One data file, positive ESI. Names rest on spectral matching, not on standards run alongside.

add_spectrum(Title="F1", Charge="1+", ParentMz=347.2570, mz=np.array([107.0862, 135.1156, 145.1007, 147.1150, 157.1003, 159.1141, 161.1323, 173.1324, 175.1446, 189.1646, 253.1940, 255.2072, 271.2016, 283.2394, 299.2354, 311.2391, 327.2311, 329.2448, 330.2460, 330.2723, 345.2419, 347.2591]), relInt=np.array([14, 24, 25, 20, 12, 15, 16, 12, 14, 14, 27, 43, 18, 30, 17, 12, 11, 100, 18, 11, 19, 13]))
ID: Tentative composition C22H35O3+. Retention time: 300 s.
Annotated peaks: 347.2591: precursor; 329.2448: C22H33O2+; 299.2354: C21H31O+; 283.2394: C21H31+; 271.2016: C19H27O+; 255.2072: C19H27+; 253.1940: C19H25+; 173.1324: C13H17+; 161.1323: C12H17+; 159.1141: C12H15+; 157.1003: C12H13+; 147.1150: C11H15+; 145.1007: C11H13+; 135.1156: C10H15+; 107.0862: C8H11+

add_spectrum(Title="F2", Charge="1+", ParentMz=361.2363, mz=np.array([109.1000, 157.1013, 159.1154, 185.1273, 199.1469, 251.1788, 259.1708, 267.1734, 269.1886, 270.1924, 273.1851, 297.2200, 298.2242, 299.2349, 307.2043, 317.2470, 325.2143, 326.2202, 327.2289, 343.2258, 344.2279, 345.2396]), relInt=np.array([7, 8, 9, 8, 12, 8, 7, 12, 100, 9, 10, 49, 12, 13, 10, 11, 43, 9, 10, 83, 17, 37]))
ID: The ion is C22H33O4+. Likely class: Steroids and steroid derivatives. Retention time: 289 s.
Annotated peaks: 343.2258: C22H31O3+; 325.2143: C22H29O2+; 317.2470: C21H33O2+; 307.2043: C22H27O+; 299.2349: C21H31O+; 297.2200: C21H29O+; 273.1851: C18H25O2+; 269.1886: C19H25O+; 267.1734: C19H23O+; 251.1788: C19H23+; 199.1469: C15H19+; 159.1154: C12H15+; 157.1013: C12H13+; 109.1000: C8H13+

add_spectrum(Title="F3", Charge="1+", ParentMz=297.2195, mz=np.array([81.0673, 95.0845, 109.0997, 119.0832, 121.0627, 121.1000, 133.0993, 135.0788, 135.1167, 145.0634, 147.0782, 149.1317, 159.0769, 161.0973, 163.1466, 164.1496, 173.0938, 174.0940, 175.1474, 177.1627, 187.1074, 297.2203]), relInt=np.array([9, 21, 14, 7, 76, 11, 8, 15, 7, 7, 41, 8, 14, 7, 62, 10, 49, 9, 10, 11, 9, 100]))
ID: The ion is C21H29O+. Retention time: 308 s.
Annotated peaks: 297.2203: precursor; 177.1627: C13H21+; 175.1474: C13H19+; 173.0938: C12H13O+; 163.1466: C12H19+; 149.1317: C11H17+; 147.0782: C10H11O+; 145.0634: C10H9O+; 135.1167: C10H15+; 135.0788: C9H11O+; 133.0993: C10H13+; 121.1000: C9H13+; 121.0627: C8H9O+; 119.0832: C9H11+; 109.0997: C8H13+; 95.0845: C7H11+; 81.0673: C6H9+

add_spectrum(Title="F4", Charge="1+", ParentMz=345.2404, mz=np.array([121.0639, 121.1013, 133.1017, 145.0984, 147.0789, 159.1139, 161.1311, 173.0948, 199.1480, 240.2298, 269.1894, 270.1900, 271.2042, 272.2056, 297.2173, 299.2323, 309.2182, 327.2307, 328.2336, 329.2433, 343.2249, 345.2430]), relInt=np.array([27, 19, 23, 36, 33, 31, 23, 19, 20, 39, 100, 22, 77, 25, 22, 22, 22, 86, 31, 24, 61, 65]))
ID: The ion is C22H33O3+. Retention time: 289 s.
Annotated peaks: 345.2430: precursor; 327.2307: C22H31O2+; 309.2182: C22H29O+; 299.2323: C21H31O+; 297.2173: C21H29O+; 271.2042: C19H27O+; 269.1894: C19H25O+; 199.1480: C15H19+; 173.0948: C12H13O+; 161.1311: C12H17+; 159.1139: C12H15+; 147.0789: C10H11O+; 145.0984: C11H13+; 133.1017: C10H13+; 121.1013: C9H13+; 121.0639: C8H9O+
Candidates for C22H32O3 [M+H]+, with the chance of each: CC(C(O)O)C1CCC2C3CCC4=CC(=O)C=CC4(C)C3CCC12C: 6%; CC(C=O)C1CCC2C3C(O)C=C4CC(=O)CCC4(C)C3CCC12C: 5%; CC(C=O)C1CCC2C3CC(O)C4=CC(=O)CCC4(C)C3CCC12C: 4%; not listed: 85%

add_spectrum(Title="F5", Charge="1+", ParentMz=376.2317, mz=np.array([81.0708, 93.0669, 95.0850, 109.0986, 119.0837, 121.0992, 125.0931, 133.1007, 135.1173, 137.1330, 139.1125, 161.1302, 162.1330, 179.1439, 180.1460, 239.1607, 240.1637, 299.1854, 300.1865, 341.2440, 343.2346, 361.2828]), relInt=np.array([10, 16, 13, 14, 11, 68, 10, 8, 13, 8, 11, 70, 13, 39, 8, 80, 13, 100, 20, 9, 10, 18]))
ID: Ion C18H34NO7+, likely [M+NH4]+ of C18H30O7; structure open. Retention time: 287 s.
Annotated peaks: 299.1854: C16H27O5+; 239.1607: C14H23O3+; 161.1302: C12H17+; 137.1330: C10H17+; 135.1173: C10H15+; 133.1007: C10H13+; 121.0992: C9H13+; 119.0837: C9H11+; 109.0986: C8H13+; 95.0850: C7H11+; 81.0708: C6H9+

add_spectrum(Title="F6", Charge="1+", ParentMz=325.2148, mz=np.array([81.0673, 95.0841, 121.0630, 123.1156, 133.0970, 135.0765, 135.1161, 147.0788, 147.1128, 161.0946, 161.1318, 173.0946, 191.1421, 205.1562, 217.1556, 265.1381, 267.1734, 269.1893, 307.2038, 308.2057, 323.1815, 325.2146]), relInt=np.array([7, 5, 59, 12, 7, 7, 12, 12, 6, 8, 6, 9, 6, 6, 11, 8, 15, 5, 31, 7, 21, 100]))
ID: The ion is C22H29O2+. Retention time: 307 s.
Annotated peaks: 325.2146: precursor; 307.2038: C22H27O+; 269.1893: C19H25O+; 267.1734: C19H23O+; 217.1556: C15H21O+; 205.1562: C14H21O+; 191.1421: C13H19O+; 173.0946: C12H13O+; 161.1318: C12H17+; 161.0946: C11H13O+; 147.0788: C10H11O+; 135.1161: C10H15+; 123.1156: C9H15+; 121.0630: C8H9O+; 95.0841: C7H11+
Candidates, with the chance of each: 3-oxo-23,24-bisnorchola-1,4-dien-22-oate, CC(C(=O)O)C1CCC2C3CCC4=CC(=O)C=CC4(C)C3CCC12C as [M+H-H2O]+: 11%; CC12C=CC(=O)C=C1CCC1C2CCC2(C)C1CCC21CCC1=O as [M+H]+: 6%; not listed: 83%

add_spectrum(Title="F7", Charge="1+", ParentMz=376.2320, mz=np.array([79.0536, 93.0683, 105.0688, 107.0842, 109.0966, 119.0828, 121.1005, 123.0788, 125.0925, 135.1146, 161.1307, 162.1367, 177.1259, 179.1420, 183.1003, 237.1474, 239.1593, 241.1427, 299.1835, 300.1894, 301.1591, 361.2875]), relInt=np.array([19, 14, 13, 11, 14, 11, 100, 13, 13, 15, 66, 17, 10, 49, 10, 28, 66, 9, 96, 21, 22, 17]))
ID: Ion C18H34NO7+, likely [M+NH4]+ of C18H30O7; structure open. Retention time: 285 s.
Annotated peaks: 301.1591: C15H25O6+; 299.1835: C16H27O5+; 241.1427: C13H21O4+; 183.1003: C10H15O3+; 179.1420: C12H19O+; 177.1259: C12H17O+; 161.1307: C12H17+; 135.1146: C10H15+; 123.0788: C8H11O+; 121.1005: C9H13+; 119.0828: C9H11+; 107.0842: C8H11+; 105.0688: C8H9+; 93.0683: C7H9+; 79.0536: C6H7+

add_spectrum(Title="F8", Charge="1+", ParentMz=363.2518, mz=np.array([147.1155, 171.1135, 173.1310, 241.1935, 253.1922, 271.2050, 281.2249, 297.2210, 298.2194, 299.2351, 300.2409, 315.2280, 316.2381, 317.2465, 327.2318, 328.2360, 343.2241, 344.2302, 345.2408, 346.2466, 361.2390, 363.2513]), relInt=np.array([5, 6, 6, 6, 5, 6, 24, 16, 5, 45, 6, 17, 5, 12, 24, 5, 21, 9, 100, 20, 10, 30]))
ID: The ion is C22H35O4+. Retention time: 287 s.
Annotated peaks: 363.2513: precursor; 345.2408: C22H33O3+; 327.2318: C22H31O2+; 317.2465: C21H33O2+; 315.2280: C21H31O2+; 299.2351: C21H31O+; 297.2210: C21H29O+; 281.2249: C21H29+; 271.2050: C19H27O+; 253.1922: C19H25+; 241.1935: C18H25+; 173.1310: C13H17+; 171.1135: C13H15+; 147.1155: C11H15+

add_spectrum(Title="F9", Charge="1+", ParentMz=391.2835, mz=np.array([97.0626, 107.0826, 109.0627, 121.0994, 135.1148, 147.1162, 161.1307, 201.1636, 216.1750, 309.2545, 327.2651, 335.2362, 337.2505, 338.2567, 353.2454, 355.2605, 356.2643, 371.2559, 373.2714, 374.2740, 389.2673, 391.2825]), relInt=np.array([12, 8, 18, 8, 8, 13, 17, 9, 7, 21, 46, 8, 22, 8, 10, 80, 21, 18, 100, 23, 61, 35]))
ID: The ion is C24H39O4+. Retention time: 301 s.
Annotated peaks: 391.2825: precursor; 373.2714: C24H37O3+; 355.2605: C24H35O2+; 337.2505: C24H33O+; 327.2651: C23H35O+; 309.2545: C23H33+; 201.1636: C15H21+; 161.1307: C12H17+; 147.1162: C11H15+; 135.1148: C10H15+; 121.0994: C9H13+; 109.0627: C7H9O+; 97.0626: C6H9O+

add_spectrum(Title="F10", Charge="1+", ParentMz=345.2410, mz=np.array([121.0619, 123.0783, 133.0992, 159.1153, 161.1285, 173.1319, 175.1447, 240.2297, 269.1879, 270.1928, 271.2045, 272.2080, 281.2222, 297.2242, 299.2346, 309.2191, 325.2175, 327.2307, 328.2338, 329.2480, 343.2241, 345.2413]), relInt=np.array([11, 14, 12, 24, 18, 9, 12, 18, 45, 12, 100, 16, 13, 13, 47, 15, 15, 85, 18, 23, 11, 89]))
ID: The ion is C22H33O3+. Retention time: 288 s.
Annotated peaks: 345.2413: precursor; 327.2307: C22H31O2+; 309.2191: C22H29O+; 299.2346: C21H31O+; 281.2222: C21H29+; 271.2045: C19H27O+; 269.1879: C19H25O+; 175.1447: C13H19+; 173.1319: C13H17+; 159.1153: C12H15+; 133.0992: C10H13+; 123.0783: C8H11O+

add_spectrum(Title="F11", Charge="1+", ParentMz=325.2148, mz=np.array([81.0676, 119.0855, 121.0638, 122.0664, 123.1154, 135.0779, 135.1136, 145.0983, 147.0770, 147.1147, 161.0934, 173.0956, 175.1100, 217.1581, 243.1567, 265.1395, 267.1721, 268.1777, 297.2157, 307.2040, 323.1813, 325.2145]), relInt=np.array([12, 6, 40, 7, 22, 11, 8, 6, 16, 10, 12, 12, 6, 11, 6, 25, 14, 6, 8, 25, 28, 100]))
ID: The ion is C22H29O2+. Retention time: 307 s.
Annotated peaks: 325.2145: precursor; 307.2040: C22H27O+; 297.2157: C21H29O+; 267.1721: C19H23O+; 217.1581: C15H21O+; 175.1100: C12H15O+; 173.0956: C12H13O+; 161.0934: C11H13O+; 147.1147: C11H15+; 145.0983: C11H13+; 135.0779: C9H11O+; 123.1154: C9H15+; 121.0638: C8H9O+; 119.0855: C9H11+; 81.0676: C6H9+
Candidates, with the chance of each: 3-oxo-23,24-bisnorchola-1,4-dien-22-oate, CC(C(=O)O)C1CCC2C3CCC4=CC(=O)C=CC4(C)C3CCC12C as [M+H-H2O]+: 11%; CC12C=CC(=O)C=C1CCC1C2CCC2(C)C1CCC21CCC1=O as [M+H]+: 6%; not listed: 83%

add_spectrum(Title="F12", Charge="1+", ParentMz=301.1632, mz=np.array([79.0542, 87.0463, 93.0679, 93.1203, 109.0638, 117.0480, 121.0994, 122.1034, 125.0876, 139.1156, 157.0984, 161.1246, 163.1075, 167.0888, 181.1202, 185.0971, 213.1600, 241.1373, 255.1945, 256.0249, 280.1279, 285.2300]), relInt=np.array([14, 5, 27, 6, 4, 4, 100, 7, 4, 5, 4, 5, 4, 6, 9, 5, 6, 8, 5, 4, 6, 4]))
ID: The ion is C15H25O6+. Retention time: 284 s.
Annotated peaks: 181.1202: C11H17O2+; 167.0888: C6H15O5+; 121.0994: C9H13+; 109.0638: C7H9O+; 93.0679: C7H9+; 79.0542: C6H7+

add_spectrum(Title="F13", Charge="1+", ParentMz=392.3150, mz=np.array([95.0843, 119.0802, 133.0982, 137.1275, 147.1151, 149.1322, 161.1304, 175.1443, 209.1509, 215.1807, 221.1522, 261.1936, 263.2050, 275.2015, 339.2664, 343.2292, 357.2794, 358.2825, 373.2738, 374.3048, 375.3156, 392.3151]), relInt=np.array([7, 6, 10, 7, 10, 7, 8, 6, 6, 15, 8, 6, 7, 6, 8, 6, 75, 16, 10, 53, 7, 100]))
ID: The ion is C24H42NO3+. Likely class: Steroids and steroid derivatives. Retention time: 283 s.
Annotated peaks: 392.3151: precursor; 374.3048: C24H40NO2+; 357.2794: C24H37O2+; 339.2664: C24H35O+; 221.1522: C14H21O2+; 209.1509: C13H21O2+; 161.1304: C12H17+; 149.1322: C11H17+; 147.1151: C11H15+; 133.0982: C10H13+; 95.0843: C7H11+
Candidates for C24H41NO3 [M+H]+, with the chance of each: CC(CCC(=O)O)C1CCC2C3C(O)CC4CC(N)CCC4(C)C3CCC12C: 7%; CC(CCC(=O)O)C1CCC2C3CCC4CC(N)CCC4(C)C3CC(O)C12C: 6%; not listed: 87%

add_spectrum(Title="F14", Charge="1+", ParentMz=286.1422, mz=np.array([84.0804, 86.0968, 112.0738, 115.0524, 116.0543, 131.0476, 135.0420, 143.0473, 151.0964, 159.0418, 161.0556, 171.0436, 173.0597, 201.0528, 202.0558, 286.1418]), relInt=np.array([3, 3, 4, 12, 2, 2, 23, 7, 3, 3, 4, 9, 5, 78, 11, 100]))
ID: Piperine, C17H19NO3, [M+H]+, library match (level 2). SMILES c1c(C=CC=CC(=O)N2CCCCC2)ccc2c1OCO2. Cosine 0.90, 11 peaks. Retention time: 305 s.
Annotated peaks: 286.1418: precursor; 201.0528: C12H9O3+ (*C(=O)C=CC=Cc1ccc2c(c1)OCO2); 173.0597: C11H9O2+ (*C=CC=Cc1ccc2c(c1)OCO2); 171.0436: C11H7O2+; 159.0418: C10H7O2+; 143.0473: C10H7O+; 135.0420: C8H7O2+; 115.0524: C9H7+; 112.0738: C6H10NO+ (*C(=O)N1CCCCC1); 86.0968: C5H12N+ (*N1CCCCC1); 84.0804: C5H10N+ tetrahydropyridinium (piperidine type)

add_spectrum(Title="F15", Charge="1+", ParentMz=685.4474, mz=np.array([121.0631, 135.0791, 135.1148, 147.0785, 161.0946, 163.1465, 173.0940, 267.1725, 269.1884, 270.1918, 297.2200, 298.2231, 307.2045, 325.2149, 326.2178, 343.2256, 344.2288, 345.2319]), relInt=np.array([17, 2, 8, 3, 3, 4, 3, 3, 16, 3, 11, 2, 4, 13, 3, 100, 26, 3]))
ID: The ion is C44H61O6+. Retention time: 307 s.
Annotated peaks: 343.2256: C22H31O3+; 325.2149: C22H29O2+; 297.2200: C21H29O+; 269.1884: C19H25O+; 163.1465: C12H19+; 135.1148: C10H15+; 121.0631: C8H9O+

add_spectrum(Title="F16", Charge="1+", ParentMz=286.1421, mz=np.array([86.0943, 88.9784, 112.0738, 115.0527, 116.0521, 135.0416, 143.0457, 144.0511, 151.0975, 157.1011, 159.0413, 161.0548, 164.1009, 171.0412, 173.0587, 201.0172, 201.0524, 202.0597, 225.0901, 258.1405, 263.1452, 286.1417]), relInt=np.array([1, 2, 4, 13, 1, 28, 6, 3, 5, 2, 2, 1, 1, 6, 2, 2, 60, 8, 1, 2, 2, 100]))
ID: Formula C17H19NO3, ion [M+H]+. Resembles Piperine (O=C(C=CC=Cc1ccc2c(c1)OCO2)N1CCCCC1) but not peak for peak; possibly an isomer. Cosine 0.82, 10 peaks. Retention time: 306 s.
Annotated peaks: 286.1417: precursor; 201.0524: C12H9O3+; 173.0587: C11H9O2+; 171.0412: C11H7O2+; 159.0413: C10H7O2+; 135.0416: C8H7O2+; 115.0527: C9H7+; 112.0738: C6H10NO+; 86.0943: C5H12N+

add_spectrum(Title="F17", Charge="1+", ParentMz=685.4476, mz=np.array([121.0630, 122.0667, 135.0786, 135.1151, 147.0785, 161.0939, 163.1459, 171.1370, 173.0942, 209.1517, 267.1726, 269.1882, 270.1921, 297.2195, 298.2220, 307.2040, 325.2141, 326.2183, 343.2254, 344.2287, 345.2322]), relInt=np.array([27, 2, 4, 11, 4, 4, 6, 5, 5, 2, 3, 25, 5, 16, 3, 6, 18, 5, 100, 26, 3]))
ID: The ion is C44H61O6+. Retention time: 306 s.
Annotated peaks: 343.2254: C22H31O3+; 325.2141: C22H29O2+; 307.2040: C22H27O+; 297.2195: C21H29O+; 269.1882: C19H25O+; 173.0942: C12H13O+; 171.1370: C10H19O2+; 163.1459: C12H19+; 161.0939: C11H13O+; 135.1151: C10H15+; 121.0630: C8H9O+

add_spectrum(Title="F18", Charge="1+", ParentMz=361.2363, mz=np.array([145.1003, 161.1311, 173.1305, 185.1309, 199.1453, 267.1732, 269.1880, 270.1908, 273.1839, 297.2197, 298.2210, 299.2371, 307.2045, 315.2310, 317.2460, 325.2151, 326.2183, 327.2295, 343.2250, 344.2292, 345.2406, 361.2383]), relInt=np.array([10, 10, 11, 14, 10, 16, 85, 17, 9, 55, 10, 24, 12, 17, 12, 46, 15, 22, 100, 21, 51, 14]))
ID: The ion is C22H33O4+. Retention time: 288 s.
Annotated peaks: 361.2383: precursor; 343.2250: C22H31O3+; 325.2151: C22H29O2+; 317.2460: C21H33O2+; 315.2310: C21H31O2+; 307.2045: C22H27O+; 299.2371: C21H31O+; 297.2197: C21H29O+; 273.1839: C18H25O2+; 269.1880: C19H25O+; 267.1732: C19H23O+; 199.1453: C15H19+; 185.1309: C14H17+; 173.1305: C13H17+; 161.1311: C12H17+; 145.1003: C11H13+

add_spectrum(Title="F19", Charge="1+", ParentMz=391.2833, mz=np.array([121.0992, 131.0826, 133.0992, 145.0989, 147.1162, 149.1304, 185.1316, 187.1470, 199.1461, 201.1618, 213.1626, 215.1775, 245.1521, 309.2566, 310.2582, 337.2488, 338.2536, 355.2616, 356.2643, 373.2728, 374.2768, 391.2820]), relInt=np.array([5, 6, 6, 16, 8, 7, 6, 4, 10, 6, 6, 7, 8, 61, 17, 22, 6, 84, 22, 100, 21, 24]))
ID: Tentative: 12-Ketolithocholic acid (C24H38O4, [M+H]+), CC(CCC(=O)O)C1CCC2C3CCC4CC(O)CCC4(C)C3CC(=O)C12C, or a close isomer. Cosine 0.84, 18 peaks. Retention time: 310 s.
Annotated peaks: 391.2820: precursor; 373.2728: C24H37O3+; 355.2616: C24H35O2+; 337.2488: C24H33O+; 309.2566: C23H33+; 245.1521: C16H21O2+; 215.1775: C16H23+; 213.1626: C16H21+; 201.1618: C15H21+; 199.1461: C15H19+; 149.1304: C11H17+; 145.0989: C11H13+

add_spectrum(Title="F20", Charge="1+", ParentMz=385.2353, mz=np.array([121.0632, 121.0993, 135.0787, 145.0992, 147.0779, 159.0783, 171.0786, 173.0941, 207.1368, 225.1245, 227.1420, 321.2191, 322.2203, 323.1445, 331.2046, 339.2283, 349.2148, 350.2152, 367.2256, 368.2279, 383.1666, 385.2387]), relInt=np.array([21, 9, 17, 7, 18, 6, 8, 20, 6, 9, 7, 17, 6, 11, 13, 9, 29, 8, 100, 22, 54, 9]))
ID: Ion C24H33O4+, likely [M+H]+ of C24H32O4; structure open. Retention time: 284 s.
Annotated peaks: 385.2387: precursor; 367.2256: C24H31O3+; 349.2148: C24H29O2+; 339.2283: C23H31O2+; 331.2046: C24H27O+; 321.2191: C23H29O+; 227.1420: C16H19O+; 225.1245: C16H17O+; 207.1368: C13H19O2+; 173.0941: C12H13O+; 171.0786: C12H11O+; 159.0783: C11H11O+; 147.0779: C10H11O+; 145.0992: C11H13+; 135.0787: C9H11O+; 121.0993: C9H13+; 121.0632: C8H9O+
Candidates for C24H32O4 [M+H]+, with the chance of each: CC(CCC(=O)O)C1CCC2C3CCC4=CC(=O)C=CC4(C)C3CC(=O)C12C: 29%; CC12C=CC(=O)C=C1CCC1C2CCC2(C)C1C1CCC1C2(O)CCC(=O)O: 7%; not listed: 64%

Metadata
Organism: Homo sapiens
Instrument: maXis
Study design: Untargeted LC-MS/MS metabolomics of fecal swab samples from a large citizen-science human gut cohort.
Material: feces
Clinical group: unhealthy (not otherwise specified)
Extract: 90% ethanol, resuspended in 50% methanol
Title: AmericanGut3K dataset
